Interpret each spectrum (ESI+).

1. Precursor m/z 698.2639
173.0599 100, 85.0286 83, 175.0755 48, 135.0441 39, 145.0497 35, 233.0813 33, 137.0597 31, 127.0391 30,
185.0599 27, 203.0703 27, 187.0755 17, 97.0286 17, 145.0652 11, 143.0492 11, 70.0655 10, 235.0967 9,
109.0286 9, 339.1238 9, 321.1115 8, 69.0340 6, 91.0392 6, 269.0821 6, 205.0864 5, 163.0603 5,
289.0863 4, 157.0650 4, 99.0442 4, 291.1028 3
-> C32H44NO16+; most likely C32H40O16 as [M+NH4]+. No structure assigned. Class: Lignan glycosides. RT 6.9 min.
Chance of each structure for C32H40O16 [M+NH4]+: COc1cc(C2OCC3C(c4ccc5c(c4)OCO5)OCC23)ccc1OC1OC(COC2OC(CO)C(O)C(O)C2O)C(O)C(O)C1O (in silico), p=7% | COc1cc(C2OCC3C(c4ccc5c(c4)OCO5)OCC23)ccc1OC1OC(CO)C(O)C(O)C1OC1OC(CO)C(O)C(O)C1O (in silico), p=5% | other, p=88%
Peak formulas, by exact mass: 69.0340 = C4H5O+ | 85.0286 = C4H5O2+ | 91.0392 = C3H7O3+ | 97.0286 = C5H5O2+ | 109.0286 = C6H5O2+ | 127.0391 = C6H7O3+ | 135.0441 = C8H7O2+ | 137.0597 = C8H9O2+ | 143.0492 = C10H7O+ | 145.0497 = C6H9O4+ | 145.0652 = C10H9O+ | 157.0650 = C11H9O+ | 163.0603 = C6H11O5+ | 173.0599 = C11H9O2+ | 175.0755 = C11H11O2+ | 185.0599 = C12H9O2+ | 187.0755 = C12H11O2+ | 203.0703 = C12H11O3+ | 205.0864 = C12H13O3+ | 233.0813 = C13H13O4+ | 235.0967 = C13H15O4+ | 269.0821 = C16H13O4+ | 289.0863 = C19H13O3+ | 321.1115 = C20H17O4+ | 339.1238 = C20H19O5+

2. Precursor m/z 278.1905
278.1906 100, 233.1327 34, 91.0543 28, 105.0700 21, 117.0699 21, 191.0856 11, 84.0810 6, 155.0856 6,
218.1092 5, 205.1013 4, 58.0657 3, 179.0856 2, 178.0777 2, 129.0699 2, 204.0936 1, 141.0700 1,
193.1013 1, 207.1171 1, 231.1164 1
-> [M+H]+ of Amitriptyline (C20H23N); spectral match. CN(C)CCC=C1c2ccccc2CCc2ccccc21. RT 7.5 min.
Peak formulas, by exact mass: 58.0657 = C3H8N+ dimethyliminium | 84.0810 = C5H10N+ (C15H14 lost) | 91.0543 = C7H7+ benzyl/tropylium | 105.0700 = C8H9+ (C12H15N lost) | 117.0699 = C9H9+ (C11H15N lost) | 129.0699 = C10H9+ (C10H15N lost) | 141.0700 = C11H9+ (C9H15N lost) | 155.0856 = C12H11+ (C8H13N lost) | 179.0856 = C14H11+ (C6H13N lost) | 191.0856 = C15H11+ (C5H13N lost) | 193.1013 = C15H13+ (C5H11N lost) | 205.1013 = C16H13+ (piece *C=C1c2ccccc2CCc2ccccc21) | 207.1171 = C16H15+ (piece *C=C1c2ccccc2CCc2ccccc21) | 218.1092 = C17H14+• | 233.1327 = C18H17+ (C2H7N lost) | 278.1906 = precursor

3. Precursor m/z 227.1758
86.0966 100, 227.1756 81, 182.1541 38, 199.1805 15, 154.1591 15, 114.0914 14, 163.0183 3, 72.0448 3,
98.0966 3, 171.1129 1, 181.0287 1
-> Composition C12H23N2O2+; not identified further. RT 7.0 min.
Peak formulas, by exact mass: 86.0966 = C5H12N+ (C7H11NO2 lost) | 114.0914 = C6H12NO+ (C6H11NO lost) | 154.1591 = C10H20N+ (C2H3NO2 lost) | 182.1541 = C11H20NO+ (CH3NO lost) | 199.1805 = C11H23N2O+ (CO lost) | 227.1756 = precursor

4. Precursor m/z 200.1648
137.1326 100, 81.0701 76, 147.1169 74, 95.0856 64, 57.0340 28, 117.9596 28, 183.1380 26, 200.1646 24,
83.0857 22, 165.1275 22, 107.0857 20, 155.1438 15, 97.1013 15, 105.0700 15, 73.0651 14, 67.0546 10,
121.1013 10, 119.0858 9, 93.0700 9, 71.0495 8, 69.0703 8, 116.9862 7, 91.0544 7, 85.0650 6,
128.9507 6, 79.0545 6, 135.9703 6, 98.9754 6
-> Composition C11H22NO2+; not identified further. RT 7.1 min.
Peak formulas, by exact mass: 57.0340 = C3H5O+ (C8H17NO lost) | 67.0546 = C5H7+ (C6H15NO2 lost) | 69.0703 = C5H9+ (C6H13NO2 lost) | 71.0495 = C4H7O+ (C7H15NO lost) | 73.0651 = C4H9O+ (C7H13NO lost) | 79.0545 = C6H7+ (C5H15NO2 lost) | 81.0701 = C6H9+ (C5H13NO2 lost) | 83.0857 = C6H11+ (C5H11NO2 lost) | 85.0650 = C5H9O+ (C6H13NO lost) | 91.0544 = C7H7+ (C4H15NO2 lost) | 93.0700 = C7H9+ (C4H13NO2 lost) | 95.0856 = C7H11+ (C4H11NO2 lost) | 97.1013 = C7H13+ (C4H9NO2 lost) | 105.0700 = C8H9+ (C3H13NO2 lost) | 107.0857 = C8H11+ (C3H11NO2 lost) | 119.0858 = C9H11+ (C2H11NO2 lost) | 121.1013 = C9H13+ (C2H9NO2 lost) | 137.1326 = C10H17+ (CH5NO2 lost) | 147.1169 = C11H15+ (2 H2O + NH3 lost) | 155.1438 = C10H19O+ (CH3NO lost) | 165.1275 = C11H17O+ (H2O + NH3 lost) | 183.1380 = C11H19O2+ (NH3 lost) | 200.1646 = precursor

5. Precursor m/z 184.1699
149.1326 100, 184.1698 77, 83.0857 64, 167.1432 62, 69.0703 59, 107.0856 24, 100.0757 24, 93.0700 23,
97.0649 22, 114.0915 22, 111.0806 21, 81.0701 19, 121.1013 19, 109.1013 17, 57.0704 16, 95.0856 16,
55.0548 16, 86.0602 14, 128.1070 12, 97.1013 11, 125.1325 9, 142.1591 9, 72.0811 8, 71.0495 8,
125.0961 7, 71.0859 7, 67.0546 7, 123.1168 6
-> Composition C11H22NO+; not identified further. RT 7.0 min.
Chance of each structure for C11H23NO2 [M+H-H2O]+: 3-hydroxyundecanamide, CCCCCCCCC(O)CC(N)=O, p=23% | other, p=77%
Peak formulas, by exact mass: 55.0548 = C4H7+ (C7H15NO lost) | 57.0704 = C4H9+ (C7H13NO lost) | 67.0546 = C5H7+ (C6H15NO lost) | 69.0703 = C5H9+ (C6H13NO lost) | 71.0495 = C4H7O+ (C7H15N lost) | 71.0859 = C5H11+ (C6H11NO lost) | 72.0811 = C4H10N+ (C7H12O lost) | 81.0701 = C6H9+ (C5H13NO lost) | 83.0857 = C6H11+ (C5H11NO lost) | 86.0602 = C4H8NO+ (C7H14 lost) | 93.0700 = C7H9+ (C4H13NO lost) | 95.0856 = C7H11+ (C4H11NO lost) | 97.0649 = C6H9O+ (C5H13N lost) | 97.1013 = C7H13+ (C4H9NO lost) | 100.0757 = C5H10NO+ (C6H12 lost) | 107.0856 = C8H11+ (C3H11NO lost) | 109.1013 = C8H13+ (C3H9NO lost) | 111.0806 = C7H11O+ (C4H11N lost) | 114.0915 = C6H12NO+ (C5H10 lost) | 121.1013 = C9H13+ (C2H9NO lost) | 123.1168 = C9H15+ (C2H7NO lost) | 125.0961 = C8H13O+ (C3H9N lost) | 125.1325 = C9H17+ (C2H5NO lost) | 128.1070 = C7H14NO+ (C4H8 lost) | 142.1591 = C9H20N+ (C2H2O lost) | 149.1326 = C11H17+ (H2O + NH3 lost) | 167.1432 = C11H19O+ (NH3 lost) | 184.1698 = precursor

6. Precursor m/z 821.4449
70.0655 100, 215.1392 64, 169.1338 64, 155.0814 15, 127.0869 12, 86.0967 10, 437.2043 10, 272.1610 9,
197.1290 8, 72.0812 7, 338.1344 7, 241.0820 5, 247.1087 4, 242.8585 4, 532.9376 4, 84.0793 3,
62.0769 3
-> C38H61N8O12+; most likely C38H60N8O12 as [M+H]+. No structure assigned. Class: Polypeptides. RT 6.8 min.
Chance of each structure for C38H60N8O12 [M+H]+: CC(C)CC(NC(=O)C(NC(=O)C1CCCN1C(=O)C(CCC(=O)O)NC(=O)C1CCC(=O)N1)C(C)C)C(=O)NCC(=O)N1CCCC1C(=O)NC(C(=O)O)C(C)C (in silico), p=19% | other, p=81%
Peak formulas, by exact mass: 70.0655 = C4H8N+ | 72.0812 = C4H10N+ | 86.0967 = C5H12N+ | 127.0869 = C6H11N2O+ | 155.0814 = C7H11N2O2+ | 169.1338 = C9H17N2O+ | 197.1290 = C10H17N2O2+ | 215.1392 = C10H19N2O3+ | 241.0820 = C10H13N2O5+ | 247.1087 = C13H15N2O3+ | 338.1344 = C15H20N3O6+

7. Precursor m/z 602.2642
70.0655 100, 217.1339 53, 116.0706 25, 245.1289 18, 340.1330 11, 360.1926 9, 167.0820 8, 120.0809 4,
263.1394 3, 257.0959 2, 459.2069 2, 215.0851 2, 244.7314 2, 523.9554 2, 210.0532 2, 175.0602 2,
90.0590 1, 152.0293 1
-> C29H40N5O7S+; most likely C29H39N5O7S as [M+H]+. No structure assigned. Class: Polypeptides. RT 7.3 min.
Chance of each structure for C29H39N5O7S [M+H]+: CSCCC(NC(=O)C1CCC(=O)N1)C(=O)N1CCCC1C(=O)NC(Cc1ccccc1)C(=O)N1CCCC1C(=O)O (in silico), p=21% | other, p=79%
Peak formulas, by exact mass: 70.0655 = C4H8N+ | 116.0706 = C5H10NO2+ | 120.0809 = C8H10N+ | 167.0820 = C8H11N2O2+ | 217.1339 = C13H17N2O+ | 245.1289 = C14H17N2O2+ | 340.1330 = C15H22N3O4S+

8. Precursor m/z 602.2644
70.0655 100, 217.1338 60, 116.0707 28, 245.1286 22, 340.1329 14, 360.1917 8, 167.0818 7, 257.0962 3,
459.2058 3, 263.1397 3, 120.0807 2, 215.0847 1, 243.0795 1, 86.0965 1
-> C29H40N5O7S+; most likely C29H39N5O7S as [M+H]+. No structure assigned. Class: Polypeptides. RT 7.2 min.
Chance of each structure for C29H39N5O7S [M+H]+: CSCCC(NC(=O)C1CCC(=O)N1)C(=O)N1CCCC1C(=O)NC(Cc1ccccc1)C(=O)N1CCCC1C(=O)O (in silico), p=21% | other, p=79%
Peak formulas, by exact mass: 70.0655 = C4H8N+ | 116.0707 = C5H10NO2+ | 167.0818 = C8H11N2O2+ | 217.1338 = C13H17N2O+ | 245.1286 = C14H17N2O2+ | 340.1329 = C15H22N3O4S+

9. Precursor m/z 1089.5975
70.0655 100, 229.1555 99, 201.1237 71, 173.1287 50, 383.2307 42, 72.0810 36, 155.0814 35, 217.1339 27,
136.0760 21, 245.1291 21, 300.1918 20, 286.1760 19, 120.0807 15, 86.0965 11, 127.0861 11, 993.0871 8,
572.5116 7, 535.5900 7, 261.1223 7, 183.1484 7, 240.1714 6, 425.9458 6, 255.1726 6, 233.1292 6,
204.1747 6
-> C55H81N10O13+; most likely C55H80N10O13 as [M+H]+. No structure assigned. RT 7.2 min.
Chance of each structure for C55H80N10O13 [M+H]+: CCC(C)C(NC(=O)C1CCCN1C(=O)CNC(=O)C1CCCN1C(=O)C(Cc1ccccc1)NC(=O)C1CCCN1C(=O)C(Cc1ccc(O)cc1)NC(=O)C(NC(=O)C(CC(C)C)NC(=O)C(N)CO)C(C)C)C(=O)O, p=49% | other, p=51%
Peak formulas, by exact mass: 70.0655 = C4H8N+ | 72.0810 = C4H10N+ | 86.0965 = C5H12N+ | 120.0807 = C8H10N+ | 127.0861 = C6H11N2O+ | 136.0760 = C8H10NO+ | 155.0814 = C7H11N2O2+ | 173.1287 = C8H17N2O2+ | 201.1237 = C9H17N2O3+ | 204.1747 = C14H22N+ | 217.1339 = C13H17N2O+ | 229.1555 = C11H21N2O3+ | 233.1292 = C13H17N2O2+ | 240.1714 = C12H22N3O2+ | 245.1291 = C14H17N2O2+ | 286.1760 = C13H24N3O4+ | 300.1918 = C14H26N3O4+

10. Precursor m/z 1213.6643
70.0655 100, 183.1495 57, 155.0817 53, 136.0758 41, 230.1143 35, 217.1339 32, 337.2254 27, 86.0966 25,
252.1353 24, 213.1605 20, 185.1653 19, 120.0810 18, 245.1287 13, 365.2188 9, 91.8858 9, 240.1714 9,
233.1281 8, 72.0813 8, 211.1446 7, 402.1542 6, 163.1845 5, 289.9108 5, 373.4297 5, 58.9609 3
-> Composition C61H89N12O14+; not identified further. RT 6.7 min.
Peak formulas, by exact mass: 70.0655 = C4H8N+ | 72.0813 = C4H10N+ | 86.0966 = C5H12N+ | 120.0810 = C8H10N+ | 136.0758 = C8H10NO+ | 155.0817 = C7H11N2O2+ | 183.1495 = C10H19N2O+ | 185.1653 = C10H21N2O+ | 211.1446 = C11H19N2O2+ | 213.1605 = C11H21N2O2+ | 217.1339 = C13H17N2O+ | 233.1281 = C13H17N2O2+ | 240.1714 = C12H22N3O2+ | 245.1287 = C14H17N2O2+ | 252.1353 = C12H18N3O3+

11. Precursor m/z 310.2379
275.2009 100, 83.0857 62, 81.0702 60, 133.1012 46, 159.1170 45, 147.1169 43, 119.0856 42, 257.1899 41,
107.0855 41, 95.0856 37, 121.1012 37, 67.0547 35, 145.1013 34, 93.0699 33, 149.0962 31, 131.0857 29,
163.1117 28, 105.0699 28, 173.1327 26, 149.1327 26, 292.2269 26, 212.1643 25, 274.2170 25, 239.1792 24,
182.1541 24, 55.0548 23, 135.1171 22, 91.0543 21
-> Composition C18H32NO3+; not identified further. RT 7.5 min.
Peak formulas, by exact mass: 55.0548 = C4H7+ | 67.0547 = C5H7+ | 81.0702 = C6H9+ | 83.0857 = C6H11+ | 91.0543 = C7H7+ | 93.0699 = C7H9+ | 95.0856 = C7H11+ | 105.0699 = C8H9+ | 107.0855 = C8H11+ | 119.0856 = C9H11+ (C9H21NO3 lost) | 121.1012 = C9H13+ (C9H19NO3 lost) | 131.0857 = C10H11+ (C8H21NO3 lost) | 133.1012 = C10H13+ (C8H19NO3 lost) | 135.1171 = C10H15+ (C8H17NO3 lost) | 145.1013 = C11H13+ (C7H19NO3 lost) | 147.1169 = C11H15+ (C7H17NO3 lost) | 149.0962 = C10H13O+ (C8H19NO2 lost) | 149.1327 = C11H17+ (C7H15NO3 lost) | 159.1170 = C12H15+ (C6H17NO3 lost) | 163.1117 = C11H15O+ (C7H17NO2 lost) | 182.1541 = C11H20NO+ (C7H12O2 lost) | 212.1643 = C12H22NO2+ (C6H10O lost) | 239.1792 = C18H23+ (H9NO3 lost) | 257.1899 = C18H25O+ (2 H2O + NH3 lost) | 274.2170 = C18H28NO+ (2 H2O lost) | 275.2009 = C18H27O2+ (H2O + NH3 lost) | 292.2269 = C18H30NO2+ (H2O lost)

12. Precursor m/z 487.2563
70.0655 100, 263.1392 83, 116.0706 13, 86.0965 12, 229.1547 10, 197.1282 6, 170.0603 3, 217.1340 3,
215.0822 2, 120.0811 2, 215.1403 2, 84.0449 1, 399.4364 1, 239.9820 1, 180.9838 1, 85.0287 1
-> Composition C25H35N4O6+; not identified further. RT 7.5 min.
Peak formulas, by exact mass: 70.0655 = C4H8N+ | 86.0965 = C5H12N+ | 116.0706 = C5H10NO2+ | 197.1282 = C10H17N2O2+ | 229.1547 = C11H21N2O3+ | 263.1392 = C14H19N2O3+

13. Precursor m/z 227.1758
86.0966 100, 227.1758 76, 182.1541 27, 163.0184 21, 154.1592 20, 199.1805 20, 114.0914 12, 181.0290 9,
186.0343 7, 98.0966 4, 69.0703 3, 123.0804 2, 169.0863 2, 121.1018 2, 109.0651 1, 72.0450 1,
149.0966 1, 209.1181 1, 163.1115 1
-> Composition C12H23N2O2+; not identified further. Class: Carboxylic acids and derivatives. RT 7.0 min.
Peak formulas, by exact mass: 86.0966 = C5H12N+ (C7H11NO2 lost) | 114.0914 = C6H12NO+ (C6H11NO lost) | 154.1592 = C10H20N+ (C2H3NO2 lost) | 182.1541 = C11H20NO+ (CH3NO lost) | 199.1805 = C11H23N2O+ (CO lost) | 227.1758 = precursor

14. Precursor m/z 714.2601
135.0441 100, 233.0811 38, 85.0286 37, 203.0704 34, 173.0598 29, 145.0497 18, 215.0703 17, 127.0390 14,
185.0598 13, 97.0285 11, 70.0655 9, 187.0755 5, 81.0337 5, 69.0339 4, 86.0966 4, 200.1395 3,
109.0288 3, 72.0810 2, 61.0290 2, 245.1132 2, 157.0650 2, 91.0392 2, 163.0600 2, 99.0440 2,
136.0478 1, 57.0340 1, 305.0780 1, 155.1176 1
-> C32H44NO17+; most likely C32H40O17 as [M+NH4]+. No structure assigned. RT 7.4 min.
Chance of each structure for C32H40O17 [M+NH4]+: Sesamolinol 4'-O-b-glucosyl (1->6)-O-b-glucoside, COc1cc(OC2OCC3C(c4ccc5c(c4)OCO5)OCC23)ccc1OC1OC(COC2OC(CO)C(O)C(O)C2O)C(O)C(O)C1O, p=18% | other, p=82%
Peak formulas, by exact mass: 69.0339 = C4H5O+ | 81.0337 = C5H5O+ | 85.0286 = C4H5O2+ | 97.0285 = C5H5O2+ | 127.0390 = C6H7O3+ | 135.0441 = C8H7O2+ | 145.0497 = C6H9O4+ | 173.0598 = C11H9O2+ | 185.0598 = C12H9O2+ | 187.0755 = C12H11O2+ | 203.0704 = C12H11O3+ | 215.0703 = C13H11O3+ | 233.0811 = C13H13O4+

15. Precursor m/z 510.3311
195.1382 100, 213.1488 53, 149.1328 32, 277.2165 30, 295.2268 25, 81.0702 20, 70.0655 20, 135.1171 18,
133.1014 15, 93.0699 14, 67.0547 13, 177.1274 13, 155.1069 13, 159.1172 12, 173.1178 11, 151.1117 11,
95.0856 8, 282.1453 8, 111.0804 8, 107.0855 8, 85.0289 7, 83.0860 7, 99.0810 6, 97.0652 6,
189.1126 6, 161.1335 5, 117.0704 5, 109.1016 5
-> C24H48NO10+; most likely C24H44O10 as [M+NH4]+. No structure assigned. Class: Fatty Acyls. RT 7.6 min.
Peak formulas, by exact mass: 67.0547 = C5H7+ | 81.0702 = C6H9+ | 83.0860 = C6H11+ | 85.0289 = C4H5O2+ | 93.0699 = C7H9+ | 95.0856 = C7H11+ | 97.0652 = C6H9O+ | 99.0810 = C6H11O+ | 107.0855 = C8H11+ | 109.1016 = C8H13+ | 111.0804 = C7H11O+ | 117.0704 = C9H9+ | 133.1014 = C10H13+ | 135.1171 = C10H15+ | 149.1328 = C11H17+ | 151.1117 = C10H15O+ | 155.1069 = C9H15O2+ | 159.1172 = C12H15+ | 161.1335 = C12H17+ | 173.1178 = C9H17O3+ | 177.1274 = C12H17O+ | 189.1126 = C9H17O4+ | 195.1382 = C12H19O2+ | 213.1488 = C12H21O3+ | 277.2165 = C18H29O2+

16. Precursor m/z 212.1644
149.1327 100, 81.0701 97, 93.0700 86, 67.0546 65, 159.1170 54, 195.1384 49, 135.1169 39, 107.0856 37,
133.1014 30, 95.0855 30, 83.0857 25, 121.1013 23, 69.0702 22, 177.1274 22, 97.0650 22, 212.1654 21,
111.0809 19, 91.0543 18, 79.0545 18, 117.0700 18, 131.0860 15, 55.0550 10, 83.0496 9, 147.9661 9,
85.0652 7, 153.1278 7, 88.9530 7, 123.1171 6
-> Composition C12H22NO2+; not identified further. RT 7.5 min.
Peak formulas, by exact mass: 55.0550 = C4H7+ (C8H15NO2 lost) | 67.0546 = C5H7+ (C7H15NO2 lost) | 69.0702 = C5H9+ (C7H13NO2 lost) | 79.0545 = C6H7+ (C6H15NO2 lost) | 81.0701 = C6H9+ (C6H13NO2 lost) | 83.0496 = C5H7O+ (C7H15NO lost) | 83.0857 = C6H11+ (C6H11NO2 lost) | 85.0652 = C5H9O+ (C7H13NO lost) | 91.0543 = C7H7+ (C5H15NO2 lost) | 93.0700 = C7H9+ (C5H13NO2 lost) | 95.0855 = C7H11+ (C5H11NO2 lost) | 97.0650 = C6H9O+ (C6H13NO lost) | 107.0856 = C8H11+ (C4H11NO2 lost) | 111.0809 = C7H11O+ (C5H11NO lost) | 117.0700 = C9H9+ (C3H13NO2 lost) | 121.1013 = C9H13+ (C3H9NO2 lost) | 123.1171 = C9H15+ (C3H7NO2 lost) | 131.0860 = C10H11+ (C2H11NO2 lost) | 133.1014 = C10H13+ (C2H9NO2 lost) | 135.1169 = C10H15+ (C2H7NO2 lost) | 149.1327 = C11H17+ (CH5NO2 lost) | 153.1278 = C10H17O+ (C2H5NO lost) | 159.1170 = C12H15+ (2 H2O + NH3 lost) | 177.1274 = C12H17O+ (H2O + NH3 lost) | 195.1384 = C12H19O2+ (NH3 lost) | 212.1654 = precursor

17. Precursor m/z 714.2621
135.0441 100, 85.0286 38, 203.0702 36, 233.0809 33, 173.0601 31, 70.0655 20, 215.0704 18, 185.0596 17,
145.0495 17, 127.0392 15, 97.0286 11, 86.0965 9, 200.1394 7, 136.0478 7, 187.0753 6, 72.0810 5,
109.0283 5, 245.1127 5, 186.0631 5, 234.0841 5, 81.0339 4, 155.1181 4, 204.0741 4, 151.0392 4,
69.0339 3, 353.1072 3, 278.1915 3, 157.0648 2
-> C32H44NO17+; most likely C32H40O17 as [M+NH4]+. No structure assigned. RT 7.5 min.
Chance of each structure for C32H40O17 [M+NH4]+: Sesamolinol 4'-O-b-glucosyl (1->6)-O-b-glucoside, COc1cc(OC2OCC3C(c4ccc5c(c4)OCO5)OCC23)ccc1OC1OC(COC2OC(CO)C(O)C(O)C2O)C(O)C(O)C1O, p=18% | other, p=82%
Peak formulas, by exact mass: 81.0339 = C5H5O+ | 85.0286 = C4H5O2+ | 97.0286 = C5H5O2+ | 109.0283 = C6H5O2+ | 127.0392 = C6H7O3+ | 135.0441 = C8H7O2+ | 145.0495 = C6H9O4+ | 173.0601 = C11H9O2+ | 185.0596 = C12H9O2+ | 187.0753 = C12H11O2+ | 203.0702 = C12H11O3+ | 215.0704 = C13H11O3+ | 233.0809 = C13H13O4+

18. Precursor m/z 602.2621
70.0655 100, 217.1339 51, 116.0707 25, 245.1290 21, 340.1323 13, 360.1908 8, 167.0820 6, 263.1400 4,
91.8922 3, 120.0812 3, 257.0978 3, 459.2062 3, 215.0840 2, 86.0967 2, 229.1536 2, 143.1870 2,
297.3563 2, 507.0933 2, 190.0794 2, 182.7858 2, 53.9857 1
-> C29H40N5O7S+; most likely C29H39N5O7S as [M+H]+. No structure assigned. Class: Polypeptides. RT 7.3 min.
Chance of each structure for C29H39N5O7S [M+H]+: CSCCC(NC(=O)C1CCC(=O)N1)C(=O)N1CCCC1C(=O)NC(Cc1ccccc1)C(=O)N1CCCC1C(=O)O (in silico), p=21% | other, p=79%
Peak formulas, by exact mass: 70.0655 = C4H8N+ | 116.0707 = C5H10NO2+ | 167.0820 = C8H11N2O2+ | 217.1339 = C13H17N2O+ | 245.1290 = C14H17N2O2+ | 340.1323 = C15H22N3O4S+

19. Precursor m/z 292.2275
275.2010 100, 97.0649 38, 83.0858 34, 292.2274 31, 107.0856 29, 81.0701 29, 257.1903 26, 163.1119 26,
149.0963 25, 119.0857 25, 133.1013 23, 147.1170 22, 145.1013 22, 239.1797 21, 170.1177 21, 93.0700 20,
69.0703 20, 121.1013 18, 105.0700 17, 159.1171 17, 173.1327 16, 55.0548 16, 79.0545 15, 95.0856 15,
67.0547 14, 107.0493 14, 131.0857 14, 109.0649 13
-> Composition C18H30NO2+; not identified further. RT 7.4 min.
Peak formulas, by exact mass: 55.0548 = C4H7+ | 67.0547 = C5H7+ | 69.0703 = C5H9+ | 79.0545 = C6H7+ | 81.0701 = C6H9+ | 83.0858 = C6H11+ | 93.0700 = C7H9+ (C11H21NO2 lost) | 95.0856 = C7H11+ (C11H19NO2 lost) | 97.0649 = C6H9O+ (C12H21NO lost) | 105.0700 = C8H9+ (C10H21NO2 lost) | 107.0493 = C7H7O+ (C11H23NO lost) | 107.0856 = C8H11+ (C10H19NO2 lost) | 109.0649 = C7H9O+ (C11H21NO lost) | 119.0857 = C9H11+ (C9H19NO2 lost) | 121.1013 = C9H13+ (C9H17NO2 lost) | 131.0857 = C10H11+ (C8H19NO2 lost) | 133.1013 = C10H13+ (C8H17NO2 lost) | 145.1013 = C11H13+ (C7H17NO2 lost) | 147.1170 = C11H15+ (C7H15NO2 lost) | 149.0963 = C10H13O+ (C8H17NO lost) | 159.1171 = C12H15+ (C6H15NO2 lost) | 163.1119 = C11H15O+ (C7H15NO lost) | 170.1177 = C9H16NO2+ (C9H14 lost) | 173.1327 = C13H17+ (C5H13NO2 lost) | 239.1797 = C18H23+ (2 H2O + NH3 lost) | 257.1903 = C18H25O+ (H2O + NH3 lost) | 275.2010 = C18H27O2+ (NH3 lost) | 292.2274 = precursor

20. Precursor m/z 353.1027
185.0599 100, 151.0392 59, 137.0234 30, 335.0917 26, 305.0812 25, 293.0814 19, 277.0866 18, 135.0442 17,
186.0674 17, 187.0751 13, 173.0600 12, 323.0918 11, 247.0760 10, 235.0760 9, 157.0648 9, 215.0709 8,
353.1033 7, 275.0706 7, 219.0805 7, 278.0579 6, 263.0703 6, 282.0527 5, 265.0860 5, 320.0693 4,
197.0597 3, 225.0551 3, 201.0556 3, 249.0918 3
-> Composition C20H17O6+; not identified further. RT 7.3 min.
Peak formulas, by exact mass: 135.0442 = C8H7O2+ | 137.0234 = C7H5O3+ | 151.0392 = C8H7O3+ | 157.0648 = C11H9O+ (C9H8O5 lost) | 173.0600 = C11H9O2+ (C9H8O4 lost) | 185.0599 = C12H9O2+ (C8H8O4 lost) | 186.0674 = C12H10O2+• | 187.0751 = C12H11O2+ (C8H6O4 lost) | 215.0709 = C13H11O3+ (C7H6O3 lost) | 219.0805 = C16H11O+ (C4H6O5 lost) | 235.0760 = C16H11O2+ (C4H6O4 lost) | 247.0760 = C17H11O2+ (C3H6O4 lost) | 263.0703 = C17H11O3+ (C3H6O3 lost) | 265.0860 = C17H13O3+ (C3H4O3 lost) | 275.0706 = C18H11O3+ (C2H6O3 lost) | 277.0866 = C18H13O3+ (C2H4O3 lost) | 293.0814 = C18H13O4+ (C2H4O2 lost) | 305.0812 = C19H13O4+ (CH4O2 lost) | 323.0918 = C19H15O5+ (CH2O lost) | 335.0917 = C20H15O5+ (H2O lost) | 353.1033 = precursor

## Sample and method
Sample origin: Bacteroides thetaiotaomicron
Instrument: Q Exactive
Run details: time: 0 h; method: C18 reverse phase, positive mode, Q Exactive; medium: PSB; treatment: Buns extract; strain: VPI-5482; extract: C18 SPE, methanol-water (1:1)
Data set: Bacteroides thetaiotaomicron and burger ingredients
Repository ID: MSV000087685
